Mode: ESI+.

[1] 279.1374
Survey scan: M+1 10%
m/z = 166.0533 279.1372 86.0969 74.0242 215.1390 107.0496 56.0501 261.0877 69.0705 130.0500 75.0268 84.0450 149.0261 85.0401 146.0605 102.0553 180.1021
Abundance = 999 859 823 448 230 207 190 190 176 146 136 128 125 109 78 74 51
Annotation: Ion C11H23N2O4S+, likely [M+H]+ of C11H22N2O4S; structure open. Class: Carboxylic acids and derivatives. Observed at 2.3 min. Energy setting: 57.
Peaks:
  56.0501 C3H6N+
  69.0705 C5H9+
  74.0242 C2H4NO2+
  84.0450 C4H6NO+
  85.0401 C3H5N2O+
  86.0969 C5H12N+
  102.0553 C4H8NO2+
  107.0496 C7H7O+
  130.0500 C5H8NO3+
  146.0605 C9H8NO+
  166.0533 C5H12NO3S+
  180.1021 C10H14NO2+ (CH9NO2S lost)
  215.1390 C10H19N2O3+ (CH4OS lost)
  279.1372 C11H23N2O4S+ (precursor)
Candidates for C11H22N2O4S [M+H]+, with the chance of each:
  32% Ile-Met(O), CCC(C)C(N)C(=O)NC(CC[S+](C)[O-])C(=O)O
  9% CC(C)CC(N)C(=O)NC(CCS(C)=O)C(=O)O
  59% something else

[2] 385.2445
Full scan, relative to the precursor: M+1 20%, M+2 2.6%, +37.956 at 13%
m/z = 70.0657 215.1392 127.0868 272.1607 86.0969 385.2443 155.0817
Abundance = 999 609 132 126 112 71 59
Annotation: Ion C18H33N4O5+, likely [M+H]+ of C18H32N4O5; structure open. Observed at 2.3 min. Energy setting: 57.
Peaks:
  70.0657 C4H8N+
  86.0969 C5H12N+
  127.0868 C6H11N2O+
  155.0817 C7H11N2O2+
  215.1392 C10H19N2O3+
  272.1607 C12H22N3O4+
  385.2443 C18H33N4O5+ (precursor)
Candidates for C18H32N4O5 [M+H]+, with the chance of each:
  11% CC(C)CC(N)C(=O)NCC(=O)N1CCCC1C(=O)NC(C(=O)O)C(C)C (in silico)
  9% CCC(C)C(N)C(=O)NCC(=O)N1CCCC1C(=O)NC(C(=O)O)C(C)C (in silico)
  80% something else

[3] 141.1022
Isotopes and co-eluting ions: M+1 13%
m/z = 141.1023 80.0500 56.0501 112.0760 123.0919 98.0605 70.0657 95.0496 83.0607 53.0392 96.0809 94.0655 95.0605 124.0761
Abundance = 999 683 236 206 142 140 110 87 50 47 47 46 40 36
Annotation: Composition C7H13N2O+; not identified further. Observed at 2.3 min. Energy setting: 57.
Peaks:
  53.0392 C4H5+ (C3H8N2O lost)
  56.0501 C3H6N+ (C4H7NO lost)
  70.0657 C4H8N+ (C3H5NO lost)
  80.0500 C5H6N+ (C2H7NO lost)
  83.0607 C4H7N2+ (C3H6O lost)
  94.0655 C6H8N+ (CH5NO lost)
  95.0496 C6H7O+ (CH6N2 lost)
  95.0605 C5H7N2+ (C2H6O lost)
  96.0809 C6H10N+ (CH3NO lost)
  98.0605 C5H8NO+ (C2H5N lost)
  112.0760 C6H10NO+ (CH3N lost)
  123.0919 C7H11N2+ (H2O lost)
  124.0761 C7H10NO+ (NH3 lost)
  141.1023 C7H13N2O+ (precursor)

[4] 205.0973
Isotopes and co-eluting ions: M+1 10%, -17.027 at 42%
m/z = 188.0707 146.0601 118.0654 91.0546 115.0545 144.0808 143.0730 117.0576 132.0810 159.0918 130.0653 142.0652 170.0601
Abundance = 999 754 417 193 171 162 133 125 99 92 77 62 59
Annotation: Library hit: Tryptophan; C11H12N2O2; [M+H]+; NC(Cc1c[nH]c2ccccc12)C(=O)O. Regioisomers cannot be ruled out by MS2. Observed at 2.3 min. Energy setting: 57.
Peaks:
  91.0546 C7H7+
  115.0545 C9H7+ (C2H6N2O2 lost)
  117.0576 C8H7N+•
  118.0654 C8H8N+ from *c1c[nH]c2ccccc12
  130.0653 C9H8N+ indolylmethyl (quinolinium)
  132.0810 C9H10N+ from *Cc1c[nH]c2ccccc12
  142.0652 C10H8N+ (CH5NO2 lost)
  143.0730 C10H9N+•
  144.0808 C10H10N+ (CH3NO2 lost)
  146.0601 C9H8NO+ (C2H5NO lost)
  159.0918 C10H11N2+ tryptophan immonium
  170.0601 C11H8NO+ (H2O + NH3 lost)
  188.0707 C11H10NO2+ (NH3 lost)

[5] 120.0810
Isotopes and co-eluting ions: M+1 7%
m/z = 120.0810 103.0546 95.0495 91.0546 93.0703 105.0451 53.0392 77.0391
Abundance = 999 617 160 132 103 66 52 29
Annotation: Composition C8H10N+; not identified further. Possibly formed in the source. Observed at 2.3 min. Energy setting: 57.
Peaks:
  53.0392 C4H5+ (C4H5N lost)
  77.0391 C6H5+ (C2H5N lost)
  91.0546 C7H7+ (CH3N lost)
  93.0703 C7H9+ (HCN lost)
  103.0546 C8H7+ (NH3 lost)
  120.0810 C8H10N+ (precursor)

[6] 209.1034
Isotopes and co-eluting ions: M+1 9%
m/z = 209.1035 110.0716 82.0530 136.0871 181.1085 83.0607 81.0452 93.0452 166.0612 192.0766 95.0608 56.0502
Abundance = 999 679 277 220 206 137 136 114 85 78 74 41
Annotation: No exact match. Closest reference: Cyclo(his-pro), O=C1NC(Cc2cnc[nH]2)C(=O)N2CCCC12 ([M+H]+ 235.1190), shifted by -26.0157 (-C2H2). So [M+H]+ of C9H12N4O2. Reads as C2H2 fewer. The formula is firmer than the structure. Observed at 2.3 min. Energy setting: 57.
Peaks:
  56.0502 C3H6N+
  81.0452 C4H5N2+
  83.0607 C4H7N2+
  93.0452 C5H5N2+
  95.0608 C5H7N2+
  110.0716 C5H8N3+ (C4H5NO2 lost)
  136.0871 C7H10N3+ (C2H3NO2 lost)
  166.0612 C7H8N3O2+ (C2H5N lost)
  181.1085 C8H13N4O+ (CO lost)
  209.1035 C9H13N4O2+ (precursor)

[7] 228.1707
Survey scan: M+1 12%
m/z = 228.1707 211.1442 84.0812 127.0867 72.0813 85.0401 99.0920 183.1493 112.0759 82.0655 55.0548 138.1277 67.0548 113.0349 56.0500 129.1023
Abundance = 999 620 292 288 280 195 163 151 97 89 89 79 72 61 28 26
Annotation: Composition C11H22N3O2+; not identified further. Observed at 2.3 min. Energy setting: 57.
Peaks:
  55.0548 C4H7+
  56.0500 C3H6N+
  67.0548 C5H7+
  72.0813 C4H10N+
  82.0655 C5H8N+
  84.0812 C5H10N+
  85.0401 C3H5N2O+
  99.0920 C5H11N2+
  112.0759 C6H10NO+
  113.0349 C4H5N2O2+
  127.0867 C6H11N2O+
  129.1023 C6H13N2O+ (C5H9NO lost)
  138.1277 C9H16N+ (C2H6N2O2 lost)
  183.1493 C10H19N2O+ (CH3NO lost)
  211.1442 C11H19N2O2+ (NH3 lost)
  228.1707 C11H22N3O2+ (precursor)
Candidates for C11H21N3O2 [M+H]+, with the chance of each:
  10% 3-(4-aminobutyl)-6-propan-2-ylpiperazine-2,5-dione, CC(C)C1NC(=O)C(CCCCN)NC1=O (in silico)
  90% something else

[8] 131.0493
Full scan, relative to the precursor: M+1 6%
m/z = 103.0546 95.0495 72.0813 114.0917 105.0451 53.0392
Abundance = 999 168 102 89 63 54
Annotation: Composition C9H7O+; not identified further. Observed at 2.3 min. Energy setting: 57.
Peaks:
  103.0546 C8H7+ (CO lost)

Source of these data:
Mass spectrometer: Thermo Q Exactive HF hybrid Orbitrap
Sample metadata: run type: medium control; material: bacterial growth medium; dose: 20 µM; treatment: Loratadine; medium: Brain Heart Infusion; chromatography: HILIC; ACQUITY UPLC BEH Amide (150 x 2.1mm,1.7um)
Project: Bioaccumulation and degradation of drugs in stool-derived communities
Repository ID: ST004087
